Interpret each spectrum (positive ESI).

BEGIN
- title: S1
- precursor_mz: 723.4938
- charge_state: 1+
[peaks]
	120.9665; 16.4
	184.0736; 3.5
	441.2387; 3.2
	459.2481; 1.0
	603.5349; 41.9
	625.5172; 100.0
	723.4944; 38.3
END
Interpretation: C39H73NaO8P+; most likely C39H73O8P as [M+Na]+. No structure assigned. Likely class: Glycerophospholipids. RT = 26.3 min.
Fragment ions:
  603.5349: C37H72NaO4+
  625.5172: C39H70NaO4+ (loss of H3PO4)
  723.4944: C39H73NaO8P+ (precursor)

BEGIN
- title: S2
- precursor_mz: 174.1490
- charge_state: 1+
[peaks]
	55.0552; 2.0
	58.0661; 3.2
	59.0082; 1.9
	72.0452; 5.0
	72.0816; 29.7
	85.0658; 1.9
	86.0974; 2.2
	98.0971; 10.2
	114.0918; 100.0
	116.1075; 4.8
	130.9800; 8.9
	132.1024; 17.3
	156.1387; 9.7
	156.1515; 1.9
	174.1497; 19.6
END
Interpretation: C9H20NO2+; most likely C9H19NO2 as [M+H]+. No structure assigned. RT = 26.3 min.
Fragment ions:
  72.0452: C3H6NO+
  72.0816: C4H10N+
  98.0971: C6H12N+ (loss of C3H8O2)
  114.0918: C6H12NO+ (loss of C3H8O)
  116.1075: C6H14NO+ (loss of C3H6O)
  132.1024: C6H14NO2+ (loss of C3H6)
  156.1387: C9H18NO+ (loss of H2O)
  174.1497: C9H20NO2+ (precursor)
Possible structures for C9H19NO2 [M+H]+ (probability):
  14% CC(=O)CC(C)NC(C)(C)CO (in silico)
  86% something else

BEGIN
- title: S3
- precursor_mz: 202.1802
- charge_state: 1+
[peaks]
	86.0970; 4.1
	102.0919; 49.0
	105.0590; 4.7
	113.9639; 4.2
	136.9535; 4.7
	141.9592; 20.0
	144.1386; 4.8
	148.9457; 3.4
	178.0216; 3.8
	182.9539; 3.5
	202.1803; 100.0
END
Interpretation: Ion formula C11H24NO2+; adduct and structure open. RT = 26.3 min.
Fragment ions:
  86.0970: C5H12N+
  102.0919: C5H12NO+
  144.1386: C8H18NO+ (loss of C3H6O)
  202.1803: C11H24NO2+ (precursor)
Possible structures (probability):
  18% Cyclohexyl isovalerate, CC(C)CC(=O)OC1CCCCC1 as [M+NH4]+
  4% 4-Hydroxy-1-(2-hydroxyethyl)-2,2,6,6-tetramethylpiperidine, CC1(C)CC(O)CC(C)(C)N1CCO as [M+H]+
  3% 2-Hexenyl 2-methylbutyrate, CCCC=CCOC(=O)C(C)CC as [M+NH4]+
  75% something else

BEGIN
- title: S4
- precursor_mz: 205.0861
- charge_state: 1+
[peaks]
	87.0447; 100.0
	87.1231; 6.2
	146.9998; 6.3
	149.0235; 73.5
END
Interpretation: Ion formula C12H13O3+; adduct and structure open. RT = 26.3 min.
Fragment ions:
  87.0447: C4H7O2+
  149.0235: C8H5O3+ (loss of C4H8)

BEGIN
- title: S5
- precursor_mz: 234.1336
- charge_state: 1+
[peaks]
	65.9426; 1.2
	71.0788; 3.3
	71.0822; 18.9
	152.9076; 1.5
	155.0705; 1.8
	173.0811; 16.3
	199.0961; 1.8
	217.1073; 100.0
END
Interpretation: [M+NH4]+ of C10H16O5: Lactone G (AA-DEG), O=C1CCCCC(=O)OCCOCCO1, or an isomer much like it. RT = 26.4 min.
Fragment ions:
  173.0811: C8H13O4+ (loss of C2H7NO)
  217.1073: C10H17O5+ (loss of NH3)
Possible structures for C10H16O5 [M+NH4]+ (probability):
  45% Lactone G (AA-DEG), O=C1CCCCC(=O)OCCOCCO1
  55% something else

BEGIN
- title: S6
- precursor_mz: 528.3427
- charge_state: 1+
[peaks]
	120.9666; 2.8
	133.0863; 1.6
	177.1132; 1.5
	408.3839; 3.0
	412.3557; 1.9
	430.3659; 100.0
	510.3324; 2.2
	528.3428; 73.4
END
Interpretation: Lipid CerP 26:1;O2 (C26H52NO6P, [M+Na]+); chains and positions are not fixed. RT = 26.4 min.
Fragment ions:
  430.3659: C26H49NNaO2+ (loss of H3PO4)
  528.3428: C26H52NNaO6P+ (precursor)

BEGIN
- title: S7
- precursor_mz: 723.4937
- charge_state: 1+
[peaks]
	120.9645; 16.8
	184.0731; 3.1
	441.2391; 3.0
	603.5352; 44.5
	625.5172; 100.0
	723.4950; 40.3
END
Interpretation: C39H73NaO8P+; most likely C39H73O8P as [M+Na]+. No structure assigned. Likely class: Glycerophospholipids. RT = 26.4 min.
Fragment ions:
  603.5352: C37H72NaO4+
  625.5172: C39H70NaO4+ (loss of H3PO4)
  723.4950: C39H73NaO8P+ (precursor)

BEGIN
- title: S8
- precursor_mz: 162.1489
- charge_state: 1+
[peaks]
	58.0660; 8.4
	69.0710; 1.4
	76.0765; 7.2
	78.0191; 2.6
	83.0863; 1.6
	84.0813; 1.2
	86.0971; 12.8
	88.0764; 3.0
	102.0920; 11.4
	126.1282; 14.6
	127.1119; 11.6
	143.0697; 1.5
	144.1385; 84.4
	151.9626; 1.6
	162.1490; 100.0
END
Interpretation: Ion formula C8H20NO2+; adduct and structure open. RT = 26.4 min.
Fragment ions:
  58.0660: C3H8N+
  76.0765: C3H10NO+ (loss of C5H10O)
  86.0971: C5H12N+ (loss of C3H8O2)
  102.0920: C5H12NO+ (loss of C3H8O)
  126.1282: C8H16N+ (loss of 2 H2O)
  127.1119: C8H15O+ (loss of H2O + NH3)
  144.1385: C8H18NO+ (loss of H2O)
  162.1490: C8H20NO2+ (precursor)

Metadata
Instrument: Q Exactive
Study design: LC-MS/MS data from mouse whole brain lipid extracts and lipid standard mixes were acquired to support FDR-controlled metabolite annotation for imaging mass spectrometry. The runs differ mainly in collision energy and sample type (brain extract vs standard mix).
Sample metadata: material: lipid standard mix; run type: standard
Study: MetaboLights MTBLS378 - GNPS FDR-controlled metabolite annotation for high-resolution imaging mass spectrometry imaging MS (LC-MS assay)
Keywords: GNPS Metabolomics MetaboLights
Accession: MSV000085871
